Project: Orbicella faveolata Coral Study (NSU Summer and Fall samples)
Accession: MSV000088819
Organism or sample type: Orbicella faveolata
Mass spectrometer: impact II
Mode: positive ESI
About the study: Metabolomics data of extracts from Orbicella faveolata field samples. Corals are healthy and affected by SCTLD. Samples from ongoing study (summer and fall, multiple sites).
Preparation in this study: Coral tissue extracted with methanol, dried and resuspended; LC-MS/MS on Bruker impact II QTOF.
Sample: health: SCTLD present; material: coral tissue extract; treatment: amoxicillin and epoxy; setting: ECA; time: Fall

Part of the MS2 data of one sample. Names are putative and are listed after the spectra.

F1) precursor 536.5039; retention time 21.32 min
tall (over 20%)	262.254 [C18H32N+],518.494 [C34H64NO2+ loss of H2O]
medium (5 to 20%)	94.066 [C6H8N+],250.254 [C17H32N+],280.265 [C18H34NO+]
short (up to 5%)	81.070,95.086 [C7H11+],107.086,121.101
F2) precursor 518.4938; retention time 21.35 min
tall (over 20%)	262.254 [C18H32N+],518.493 [C34H64NO2+ precursor]
medium (5 to 20%)	82.065 [C5H8N+],94.065 [C6H8N+]
F3) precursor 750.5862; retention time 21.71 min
tall (over 20%)	104.107 [C5H14NO+],132.102 [C6H14NO2+],750.588 [C44H80NO8+ precursor]
medium (5 to 20%)	178.107 [C7H16NO4+]
short (up to 5%)	86.097,105.111,184.074,361.275
F4) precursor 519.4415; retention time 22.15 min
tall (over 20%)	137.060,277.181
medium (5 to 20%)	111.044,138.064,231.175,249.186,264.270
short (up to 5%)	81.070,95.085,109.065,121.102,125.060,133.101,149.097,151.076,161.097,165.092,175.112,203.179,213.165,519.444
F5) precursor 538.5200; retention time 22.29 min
tall (over 20%)	264.270 [C18H34N+],520.509 [C34H66NO2+ loss of H2O]
medium (5 to 20%)	252.270,282.280 [C18H36NO+]
short (up to 5%)	82.066
F6) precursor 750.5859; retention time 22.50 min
tall (over 20%)	104.107 [C5H14NO+],132.102 [C6H14NO2+],184.074 [C9H12O4+•],750.589 [C44H80NO8+ precursor]
medium (5 to 20%)	105.111,361.276 [C26H35N+•]
short (up to 5%)	86.098
F7) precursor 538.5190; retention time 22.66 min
tall (over 20%)	137.061 [C8H9O2+],264.270,277.181,520.509 [C34H66NO2+ loss of H2O]
medium (5 to 20%)	82.066 [C5H8N+],282.279 [C18H36NO+]
F8) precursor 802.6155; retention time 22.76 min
tall (over 20%)	104.107 [C5H14NO+],132.102 [C6H14NO2+],184.074,800.604,802.618 [C48H84NO8+ precursor]
short (up to 5%)	86.097 [C5H12N+]

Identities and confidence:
F1 (536.5039): Likely formula C34H65NO3 ([M+H]+, ion C34H66NO3+).
F2 (518.4938): The ion is C34H64NO2+.
F3 (750.5862): The ion is C44H80NO8+.
F4 (519.4415): Unassigned.
F5 (538.5200): Head-group and chain ions give ceramide: Cer 18:1;O2/16:0, C34H67NO3, [M+H]+.
F6 (750.5859): The ion is C44H80NO8+.
F7 (538.5190): Head-group and chain ions give ceramide: Cer 18:1;O2/16:0, C34H67NO3, [M+H]+.
F8 (802.6155): Likely formula C48H83NO8 ([M+H]+, ion C48H84NO8+).
